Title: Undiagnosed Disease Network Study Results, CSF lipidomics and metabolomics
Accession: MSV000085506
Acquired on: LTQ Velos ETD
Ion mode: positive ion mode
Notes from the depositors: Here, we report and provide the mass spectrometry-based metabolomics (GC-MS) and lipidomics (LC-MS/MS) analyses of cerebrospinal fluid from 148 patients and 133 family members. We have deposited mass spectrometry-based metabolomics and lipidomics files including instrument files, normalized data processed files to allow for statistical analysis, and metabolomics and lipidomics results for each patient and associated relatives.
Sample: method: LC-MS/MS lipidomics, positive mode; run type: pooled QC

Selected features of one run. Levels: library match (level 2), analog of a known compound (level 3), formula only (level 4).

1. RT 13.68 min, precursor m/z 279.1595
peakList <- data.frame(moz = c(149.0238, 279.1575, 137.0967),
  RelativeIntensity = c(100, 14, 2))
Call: Ion C16H23O4+, likely [M+H]+ of C16H22O4; structure open. (p = 0.95).
Ranked candidates for C16H22O4 [M+H]+: Dibutyl phthalate, CCCCOC(=O)c1ccccc1C(=O)OCCCC, p=0.47 | Diisobutyl phthalate, CC(C)COC(=O)c1ccccc1C(=O)OCC(C)C, p=0.07 | Octyl hydrogen phthalate, CCCCCCCCOC(=O)c1ccccc1C(=O)O, p=0.05 | other, p=0.41

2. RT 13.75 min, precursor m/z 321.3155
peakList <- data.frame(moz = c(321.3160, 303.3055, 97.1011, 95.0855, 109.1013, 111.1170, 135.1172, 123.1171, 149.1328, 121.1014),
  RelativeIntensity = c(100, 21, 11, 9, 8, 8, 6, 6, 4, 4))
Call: Peaks explained: 303.3055 C22H39+, 97.1011 C7H13+. Level 3: related to the [M+H-H2O]+ ion of Lactobacillic acid, CCCCCCC1CC1CCCCCCCCCC(=O)O, with +C3H6 (+42.0470 Da). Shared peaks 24, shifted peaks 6. Ion formula C22H41O+.

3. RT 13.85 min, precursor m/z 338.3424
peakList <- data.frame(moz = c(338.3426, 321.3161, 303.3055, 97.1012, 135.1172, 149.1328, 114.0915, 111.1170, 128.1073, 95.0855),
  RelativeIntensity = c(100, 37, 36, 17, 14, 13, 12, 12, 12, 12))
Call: Fragment formulas: 321.3161 C22H41O+, 303.3055 C22H39+. [M+H]+ of FA 22:1 amide, C22H43NO; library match, given at the level the spectrum supports. Double-bond position and branching are not determined.

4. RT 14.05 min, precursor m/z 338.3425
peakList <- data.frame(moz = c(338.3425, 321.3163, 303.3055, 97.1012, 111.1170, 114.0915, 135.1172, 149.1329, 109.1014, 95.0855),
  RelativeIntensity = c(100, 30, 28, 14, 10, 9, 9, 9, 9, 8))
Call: Losses: H3N (ammonia) to 321.3163. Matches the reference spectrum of FA 22:1 amide: C22H43NO, ion [M+H]+.

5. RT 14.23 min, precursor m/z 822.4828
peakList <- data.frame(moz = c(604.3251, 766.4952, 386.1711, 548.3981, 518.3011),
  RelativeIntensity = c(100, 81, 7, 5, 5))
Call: No annotation.

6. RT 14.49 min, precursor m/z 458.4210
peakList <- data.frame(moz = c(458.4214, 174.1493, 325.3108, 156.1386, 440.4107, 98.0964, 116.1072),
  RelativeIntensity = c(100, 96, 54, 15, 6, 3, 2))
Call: Fragments: 440.4107 C27H54NO3+, 325.3108 C21H41O2+, 174.1493 C9H20NO2+, 156.1386 C9H18NO+. Ion C27H56NO4+, likely [M+H]+ of C27H55NO4; structure open. (p = 0.94).
Ranked candidates for C27H55NO4 [M+H]+: CCCCCCCCCCCCCCCCCC(=O)OC(C)CN(CC(C)O)CC(C)O (in silico), p=0.10 | other, p=0.90

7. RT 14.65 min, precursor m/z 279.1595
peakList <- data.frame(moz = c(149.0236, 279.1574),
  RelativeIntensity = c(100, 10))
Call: Ion C16H23O4+, likely [M+H]+ of C16H22O4; structure open. (p = 0.96).
Ranked candidates for C16H22O4 [M+H]+: Dibutyl phthalate, CCCCOC(=O)c1ccccc1C(=O)OCCCC, p=0.47 | Diisobutyl phthalate, CC(C)COC(=O)c1ccccc1C(=O)OCC(C)C, p=0.06 | Octyl hydrogen phthalate, CCCCCCCCOC(=O)c1ccccc1C(=O)O, p=0.04 | other, p=0.43

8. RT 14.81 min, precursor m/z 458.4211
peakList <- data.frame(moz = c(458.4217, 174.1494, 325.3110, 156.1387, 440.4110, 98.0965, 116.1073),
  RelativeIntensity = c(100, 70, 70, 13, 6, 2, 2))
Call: Fragment formulas: 440.4110 C27H54NO3+, 325.3110 C21H41O2+, 174.1494 C9H20NO2+, 156.1387 C9H18NO+. Ion C27H56NO4+, likely [M+H]+ of C27H55NO4; structure open. Likely class: Fatty Acyls. (p = 0.94).
Ranked candidates for C27H55NO4 [M+H]+: CCCCCCCCCCCCCCCCCC(=O)OC(C)CN(CC(C)O)CC(C)O (in silico), p=0.10 | other, p=0.90

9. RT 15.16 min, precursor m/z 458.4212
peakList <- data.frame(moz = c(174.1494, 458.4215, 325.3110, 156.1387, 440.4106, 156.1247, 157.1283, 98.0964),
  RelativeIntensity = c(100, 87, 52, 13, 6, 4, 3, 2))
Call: Ion C27H56NO4+, likely [M+H]+ of C27H55NO4; structure open. (p = 0.94).
Ranked candidates for C27H55NO4 [M+H]+: CCCCCCCCCCCCCCCCCC(=O)OC(C)CN(CC(C)O)CC(C)O (in silico), p=0.10 | other, p=0.90

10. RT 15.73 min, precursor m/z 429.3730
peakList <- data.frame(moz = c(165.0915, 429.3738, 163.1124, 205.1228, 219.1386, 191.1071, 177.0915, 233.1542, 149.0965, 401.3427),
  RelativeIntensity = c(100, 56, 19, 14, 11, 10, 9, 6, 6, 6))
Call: Main product ions: 219.1386 C14H19O2+, 205.1228 C13H17O2+, 165.0915 C10H13O2+, 163.1124 C11H15O+. Composition C29H49O2+; not identified further. (p = 0.98)

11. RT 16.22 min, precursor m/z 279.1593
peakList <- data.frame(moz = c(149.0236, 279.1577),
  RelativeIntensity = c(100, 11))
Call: Ion C16H23O4+, likely [M+H]+ of C16H22O4; structure open. Likely class: Benzene and substituted derivatives. (p = 0.95).
Ranked candidates for C16H22O4 [M+H]+: Dibutyl phthalate, CCCCOC(=O)c1ccccc1C(=O)OCCCC, p=0.30 | Octyl hydrogen phthalate, CCCCCCCCOC(=O)c1ccccc1C(=O)O, p=0.07 | Diisobutyl phthalate, CC(C)COC(=O)c1ccccc1C(=O)OCC(C)C, p=0.07 | other, p=0.56

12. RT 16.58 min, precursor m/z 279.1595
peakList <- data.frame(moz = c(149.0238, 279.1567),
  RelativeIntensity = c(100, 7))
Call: Ion C16H23O4+, likely [M+H]+ of C16H22O4; structure open. (p = 0.92).
Ranked candidates for C16H22O4 [M+H]+: Diisobutyl phthalate, CC(C)COC(=O)c1ccccc1C(=O)OCC(C)C, p=0.30 | Dibutyl phthalate, CCCCOC(=O)c1ccccc1C(=O)OCCCC, p=0.07 | Octyl hydrogen phthalate, CCCCCCCCOC(=O)c1ccccc1C(=O)O, p=0.06 | other, p=0.57

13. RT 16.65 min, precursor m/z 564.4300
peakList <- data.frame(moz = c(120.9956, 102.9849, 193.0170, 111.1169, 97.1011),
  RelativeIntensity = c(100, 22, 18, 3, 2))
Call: Assigned ions: 193.0170 C6H9O5S+, 120.9956 C3H5O3S+, 102.9849 C3H3O2S+. Composition C30H62NO6S+; not identified further. (p = 0.92)

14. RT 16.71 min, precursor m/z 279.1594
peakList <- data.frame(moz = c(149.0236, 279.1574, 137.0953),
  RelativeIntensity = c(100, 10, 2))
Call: Ion C16H23O4+, likely [M+H]+ of C16H22O4; structure open. (p = 0.96).
Ranked candidates for C16H22O4 [M+H]+: Dibutyl phthalate, CCCCOC(=O)c1ccccc1C(=O)OCCCC, p=0.47 | Diisobutyl phthalate, CC(C)COC(=O)c1ccccc1C(=O)OCC(C)C, p=0.06 | Octyl hydrogen phthalate, CCCCCCCCOC(=O)c1ccccc1C(=O)O, p=0.04 | other, p=0.43

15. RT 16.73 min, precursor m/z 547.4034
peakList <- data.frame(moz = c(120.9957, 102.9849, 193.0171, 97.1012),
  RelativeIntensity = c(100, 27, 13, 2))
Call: Fragment formulas: 193.0171 C6H9O5S+, 120.9957 C3H5O3S+, 102.9849 C3H3O2S+. Tentative composition C30H59O6S+. (p = 0.88)

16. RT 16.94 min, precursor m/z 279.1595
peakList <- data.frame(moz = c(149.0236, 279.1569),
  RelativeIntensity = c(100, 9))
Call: Ion C16H23O4+, likely [M+H]+ of C16H22O4; structure open. (p = 0.93).
Ranked candidates for C16H22O4 [M+H]+: Dibutyl phthalate, CCCCOC(=O)c1ccccc1C(=O)OCCCC, p=0.30 | Diisobutyl phthalate, CC(C)COC(=O)c1ccccc1C(=O)OCC(C)C, p=0.07 | Octyl hydrogen phthalate, CCCCCCCCOC(=O)c1ccccc1C(=O)O, p=0.07 | other, p=0.56

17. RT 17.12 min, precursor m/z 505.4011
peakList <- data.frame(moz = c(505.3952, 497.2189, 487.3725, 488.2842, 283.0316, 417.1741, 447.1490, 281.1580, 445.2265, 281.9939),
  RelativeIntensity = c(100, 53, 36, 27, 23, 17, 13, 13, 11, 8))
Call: Unassigned.

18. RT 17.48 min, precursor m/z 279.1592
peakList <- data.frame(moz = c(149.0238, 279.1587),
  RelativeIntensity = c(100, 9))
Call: Ion C16H23O4+, likely [M+H]+ of C16H22O4; structure open. (p = 0.95).
Ranked candidates for C16H22O4 [M+H]+: Dibutyl phthalate, CCCCOC(=O)c1ccccc1C(=O)OCCCC, p=0.47 | Diisobutyl phthalate, CC(C)COC(=O)c1ccccc1C(=O)OCC(C)C, p=0.09 | Octyl hydrogen phthalate, CCCCCCCCOC(=O)c1ccccc1C(=O)O, p=0.06 | other, p=0.38

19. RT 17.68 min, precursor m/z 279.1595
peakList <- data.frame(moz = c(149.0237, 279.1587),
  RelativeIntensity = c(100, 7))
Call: Ion C16H23O4+, likely [M+H]+ of C16H22O4; structure open. (p = 0.95).
Ranked candidates for C16H22O4 [M+H]+: Dibutyl phthalate, CCCCOC(=O)c1ccccc1C(=O)OCCCC, p=0.30 | Diisobutyl phthalate, CC(C)COC(=O)c1ccccc1C(=O)OCC(C)C, p=0.07 | Octyl hydrogen phthalate, CCCCCCCCOC(=O)c1ccccc1C(=O)O, p=0.07 | other, p=0.56

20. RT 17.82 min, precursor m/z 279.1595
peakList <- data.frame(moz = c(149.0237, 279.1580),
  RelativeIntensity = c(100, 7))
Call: Ion C16H23O4+, likely [M+H]+ of C16H22O4; structure open. Likely class: Benzene and substituted derivatives. (p = 0.97).
Ranked candidates for C16H22O4 [M+H]+: Dibutyl phthalate, CCCCOC(=O)c1ccccc1C(=O)OCCCC, p=0.33 | Diisobutyl phthalate, CC(C)COC(=O)c1ccccc1C(=O)OCC(C)C, p=0.08 | Octyl hydrogen phthalate, CCCCCCCCOC(=O)c1ccccc1C(=O)O, p=0.05 | other, p=0.54

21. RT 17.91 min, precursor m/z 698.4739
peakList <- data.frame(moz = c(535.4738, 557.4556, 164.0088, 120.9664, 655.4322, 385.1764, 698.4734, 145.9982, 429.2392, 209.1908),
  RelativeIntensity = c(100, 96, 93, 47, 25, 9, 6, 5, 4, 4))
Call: Assigned ions: 655.4322 C34H65NaO8P+, 557.4556 C34H62NaO4+, 535.4738 C34H63O4+, 385.1764 C17H31NaO6P+, 164.0088 C2H8NNaO4P+, 145.9982 C2H6NNaO3P+. Ion C36H70NNaO8P+, likely [M+Na]+ of C36H70NO8P; structure open. (p = 0.99)

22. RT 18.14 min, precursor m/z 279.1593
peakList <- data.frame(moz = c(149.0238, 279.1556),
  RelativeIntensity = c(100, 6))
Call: Ion C16H23O4+, likely [M+H]+ of C16H22O4; structure open. (p = 0.96).
Ranked candidates for C16H22O4 [M+H]+: Dibutyl phthalate, CCCCOC(=O)c1ccccc1C(=O)OCCCC, p=0.47 | Diisobutyl phthalate, CC(C)COC(=O)c1ccccc1C(=O)OCC(C)C, p=0.06 | Octyl hydrogen phthalate, CCCCCCCCOC(=O)c1ccccc1C(=O)O, p=0.05 | other, p=0.42

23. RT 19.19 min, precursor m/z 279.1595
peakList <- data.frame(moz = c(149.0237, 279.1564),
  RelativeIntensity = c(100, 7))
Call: Ion C16H23O4+, likely [M+H]+ of C16H22O4; structure open. Likely class: Benzene and substituted derivatives. (p = 0.97).
Ranked candidates for C16H22O4 [M+H]+: Dibutyl phthalate, CCCCOC(=O)c1ccccc1C(=O)OCCCC, p=0.47 | Octyl hydrogen phthalate, CCCCCCCCOC(=O)c1ccccc1C(=O)O, p=0.06 | Diisobutyl phthalate, CC(C)COC(=O)c1ccccc1C(=O)OCC(C)C, p=0.05 | other, p=0.42

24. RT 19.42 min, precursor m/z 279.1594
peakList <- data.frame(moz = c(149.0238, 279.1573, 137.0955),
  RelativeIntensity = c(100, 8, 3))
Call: Ion C16H23O4+, likely [M+H]+ of C16H22O4; structure open. (p = 0.96).
Ranked candidates for C16H22O4 [M+H]+: Dibutyl phthalate, CCCCOC(=O)c1ccccc1C(=O)OCCCC, p=0.47 | Diisobutyl phthalate, CC(C)COC(=O)c1ccccc1C(=O)OCC(C)C, p=0.05 | Octyl hydrogen phthalate, CCCCCCCCOC(=O)c1ccccc1C(=O)O, p=0.04 | other, p=0.44

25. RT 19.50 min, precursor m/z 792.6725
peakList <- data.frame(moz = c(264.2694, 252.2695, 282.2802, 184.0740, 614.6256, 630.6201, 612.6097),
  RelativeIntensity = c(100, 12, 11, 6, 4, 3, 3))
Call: Fragment formulas: 264.2694 C18H34N+, 252.2695 C17H34N+. Ion C48H90NO7+, likely [M+H-H2O]+ of C48H91NO8; structure open. (p = 0.99)

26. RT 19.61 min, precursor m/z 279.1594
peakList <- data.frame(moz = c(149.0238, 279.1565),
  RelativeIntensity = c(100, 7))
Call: Ion C16H23O4+, likely [M+H]+ of C16H22O4; structure open. Likely class: Benzene and substituted derivatives. (p = 0.96).
Ranked candidates for C16H22O4 [M+H]+: Dibutyl phthalate, CCCCOC(=O)c1ccccc1C(=O)OCCCC, p=0.47 | Diisobutyl phthalate, CC(C)COC(=O)c1ccccc1C(=O)OCC(C)C, p=0.07 | Octyl hydrogen phthalate, CCCCCCCCOC(=O)c1ccccc1C(=O)O, p=0.04 | other, p=0.42

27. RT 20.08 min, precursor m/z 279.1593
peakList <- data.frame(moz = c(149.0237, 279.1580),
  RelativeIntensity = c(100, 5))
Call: Ion C16H23O4+, likely [M+H]+ of C16H22O4; structure open. (p = 0.95).
Ranked candidates for C16H22O4 [M+H]+: Diisobutyl phthalate, CC(C)COC(=O)c1ccccc1C(=O)OCC(C)C, p=0.20 | Dibutyl phthalate, CCCCOC(=O)c1ccccc1C(=O)OCCCC, p=0.07 | Octyl hydrogen phthalate, CCCCCCCCOC(=O)c1ccccc1C(=O)O, p=0.06 | other, p=0.67

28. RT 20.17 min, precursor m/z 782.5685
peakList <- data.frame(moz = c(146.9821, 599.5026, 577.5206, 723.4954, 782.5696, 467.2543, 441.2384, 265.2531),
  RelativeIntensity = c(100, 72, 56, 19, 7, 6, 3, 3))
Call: Fragment formulas: 723.4954 C39H73NaO8P+, 577.5206 C37H69O4+, 467.2543 C23H41NaO6P+, 146.9821 C2H5NaO4P+. [M+Na]+ of PC 34:1, C42H82NO8P. (p = 0.97)

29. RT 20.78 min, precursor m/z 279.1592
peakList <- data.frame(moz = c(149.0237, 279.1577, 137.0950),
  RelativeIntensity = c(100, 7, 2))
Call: Ion C16H23O4+, likely [M+H]+ of C16H22O4; structure open. (p = 0.95).
Ranked candidates for C16H22O4 [M+H]+: Dibutyl phthalate, CCCCOC(=O)c1ccccc1C(=O)OCCCC, p=0.30 | Diisobutyl phthalate, CC(C)COC(=O)c1ccccc1C(=O)OCC(C)C, p=0.09 | Octyl hydrogen phthalate, CCCCCCCCOC(=O)c1ccccc1C(=O)O, p=0.05 | other, p=0.56

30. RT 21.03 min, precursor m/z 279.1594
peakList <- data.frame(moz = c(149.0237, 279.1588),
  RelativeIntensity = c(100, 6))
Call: Ion C16H23O4+, likely [M+H]+ of C16H22O4; structure open. (p = 0.91).
Ranked candidates for C16H22O4 [M+H]+: Dibutyl phthalate, CCCCOC(=O)c1ccccc1C(=O)OCCCC, p=0.30 | Diisobutyl phthalate, CC(C)COC(=O)c1ccccc1C(=O)OCC(C)C, p=0.08 | Octyl hydrogen phthalate, CCCCCCCCOC(=O)c1ccccc1C(=O)O, p=0.06 | other, p=0.56
